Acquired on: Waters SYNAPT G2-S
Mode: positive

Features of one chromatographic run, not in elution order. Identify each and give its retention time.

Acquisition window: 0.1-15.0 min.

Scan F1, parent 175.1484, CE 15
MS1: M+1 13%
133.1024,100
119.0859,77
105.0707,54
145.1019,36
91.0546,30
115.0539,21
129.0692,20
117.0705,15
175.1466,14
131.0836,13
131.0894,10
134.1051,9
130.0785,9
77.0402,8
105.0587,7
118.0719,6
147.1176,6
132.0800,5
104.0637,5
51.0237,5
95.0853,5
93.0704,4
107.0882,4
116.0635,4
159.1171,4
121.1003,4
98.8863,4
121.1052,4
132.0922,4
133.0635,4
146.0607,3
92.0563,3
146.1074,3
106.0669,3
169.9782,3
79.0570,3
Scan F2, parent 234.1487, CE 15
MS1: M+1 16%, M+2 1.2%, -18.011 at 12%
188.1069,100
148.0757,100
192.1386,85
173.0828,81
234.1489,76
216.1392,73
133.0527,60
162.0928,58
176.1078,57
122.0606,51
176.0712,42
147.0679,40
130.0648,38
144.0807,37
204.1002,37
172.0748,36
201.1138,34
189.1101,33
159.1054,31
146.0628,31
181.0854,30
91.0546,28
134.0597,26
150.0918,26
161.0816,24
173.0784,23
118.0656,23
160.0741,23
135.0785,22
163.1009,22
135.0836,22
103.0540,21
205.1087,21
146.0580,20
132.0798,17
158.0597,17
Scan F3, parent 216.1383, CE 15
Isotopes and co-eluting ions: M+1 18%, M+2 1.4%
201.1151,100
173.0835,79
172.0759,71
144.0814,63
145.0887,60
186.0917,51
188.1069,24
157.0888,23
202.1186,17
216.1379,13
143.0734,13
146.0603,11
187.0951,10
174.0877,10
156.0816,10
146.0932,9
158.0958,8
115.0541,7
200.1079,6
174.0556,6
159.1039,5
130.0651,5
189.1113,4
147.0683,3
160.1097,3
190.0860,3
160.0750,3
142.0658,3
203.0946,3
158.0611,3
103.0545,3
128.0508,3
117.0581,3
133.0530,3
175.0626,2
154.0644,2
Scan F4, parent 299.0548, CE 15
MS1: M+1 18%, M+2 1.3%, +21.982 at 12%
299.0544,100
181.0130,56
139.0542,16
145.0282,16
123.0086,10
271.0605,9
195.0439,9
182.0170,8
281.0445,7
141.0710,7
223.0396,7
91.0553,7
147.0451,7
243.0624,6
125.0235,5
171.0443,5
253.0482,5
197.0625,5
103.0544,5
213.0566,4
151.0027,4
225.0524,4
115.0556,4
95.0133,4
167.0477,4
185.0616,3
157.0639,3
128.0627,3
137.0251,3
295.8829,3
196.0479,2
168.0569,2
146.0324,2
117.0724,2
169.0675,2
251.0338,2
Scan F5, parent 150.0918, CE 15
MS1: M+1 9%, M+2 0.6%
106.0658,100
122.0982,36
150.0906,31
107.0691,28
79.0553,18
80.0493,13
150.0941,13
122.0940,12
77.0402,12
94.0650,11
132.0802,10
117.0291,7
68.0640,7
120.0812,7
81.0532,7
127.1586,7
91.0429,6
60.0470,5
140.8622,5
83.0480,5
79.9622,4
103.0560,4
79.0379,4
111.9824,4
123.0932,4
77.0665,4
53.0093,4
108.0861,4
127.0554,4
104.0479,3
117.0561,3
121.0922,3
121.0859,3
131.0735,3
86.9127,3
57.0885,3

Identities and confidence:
F1 (175.1484): Ion formula C13H19+; adduct and structure open. tR 4.1 min.
Annotated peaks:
  51.0237 = C4H3+ loss of C9H16
  91.0546 = C7H7+ loss of C6H12
  93.0704 = C7H9+ loss of C6H10
  95.0853 = C7H11+ loss of C6H8
  105.0707 = C8H9+ loss of C5H10
  117.0705 = C9H9+ loss of C4H10
  119.0859 = C9H11+ loss of C4H8
  133.1024 = C10H13+ loss of C3H6
  145.1019 = C11H13+ loss of C2H6
  147.1176 = C11H15+ loss of C2H4
  159.1171 = C12H15+ loss of CH4
F2 (234.1487): Ion formula C14H20NO2+; adduct and structure open. tR 5.1 min.
Annotated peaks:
  91.0546 = C7H7+ loss of C7H13NO2
  103.0540 = C8H7+ loss of C6H13NO2
  118.0656 = C8H8N+ loss of C6H12O2
  122.0606 = C7H8NO+ loss of C7H12O
  130.0648 = C9H8N+ loss of C5H12O2
  133.0527 = C8H7NO+•
  134.0597 = C8H8NO+ loss of C6H12O
  144.0807 = C10H10N+ loss of C4H10O2
  147.0679 = C9H9NO+•
  148.0757 = C9H10NO+ loss of C5H10O
  150.0918 = C9H12NO+ loss of C5H8O
  159.1054 = C11H13N+•
  162.0928 = C10H12NO+ loss of C4H8O
  163.1009 = C10H13NO+•
  176.0712 = C10H10NO2+ loss of C4H10
  176.1078 = C11H14NO+ loss of C3H6O
  188.1069 = C12H14NO+ loss of C2H6O
  192.1386 = C12H18NO+ loss of C2H2O
  216.1392 = C14H18NO+ loss of H2O
  234.1489 = precursor
F3 (216.1383): Ion formula C14H18NO+; adduct and structure open. tR 5.2 min.
Annotated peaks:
  115.0541 = C9H7+ loss of C5H11NO
  130.0651 = C9H8N+ loss of C5H10O
  143.0734 = C10H9N+•
  144.0814 = C10H10N+ loss of C4H8O
  145.0887 = C10H11N+•
  146.0603 = C9H8NO+ loss of C5H10
  156.0816 = C11H10N+ loss of C3H8O
  157.0888 = C11H11N+•
  172.0759 = C11H10NO+ loss of C3H8
  173.0835 = C11H11NO+•
  186.0917 = C12H12NO+ loss of C2H6
  188.1069 = C12H14NO+ loss of C2H4
  200.1079 = C13H14NO+ loss of CH4
  201.1151 = C13H15NO+•
  216.1379 = precursor
F4 (299.0548): Likely formula C16H10O6 ([M+H]+, ion C16H11O6+). tR 4.4 min.
Annotated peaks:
  95.0133 = C5H3O2+
  103.0544 = C8H7+ loss of C8H4O6
  115.0556 = C9H7+ loss of C7H4O6
  125.0235 = C6H5O3+ loss of C10H6O3
  139.0542 = C11H7+ loss of C5H4O6
  145.0282 = C9H5O2+ loss of C7H6O4
  147.0451 = C9H7O2+ loss of C7H4O4
  171.0443 = C11H7O2+ loss of C5H4O4
  181.0130 = C8H5O5+ loss of C8H6O
  185.0616 = C12H9O2+ loss of C4H2O4
  195.0439 = C13H7O2+ loss of C3H4O4
  213.0566 = C13H9O3+ loss of C3H2O3
  271.0605 = C15H11O5+ loss of CO
  281.0445 = C16H9O5+ loss of H2O
  299.0544 = precursor
Possible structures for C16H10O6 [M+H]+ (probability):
  Irisone B, O=c1c(-c2ccccc2O)coc2cc3c(c(O)c12)OCO3 0.13
  something else 0.87
F5 (150.0918): Ion formula C9H12NO+; adduct and structure open. tR 3.8 min.
Annotated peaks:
  79.0553 = C6H7+ loss of C3H5NO
  80.0493 = C5H6N+ loss of C4H6O
  94.0650 = C6H8N+ loss of C3H4O
  106.0658 = C7H8N+ loss of C2H4O
  120.0812 = C8H10N+ loss of CH2O
  132.0802 = C9H10N+ loss of H2O
  150.0906 = precursor
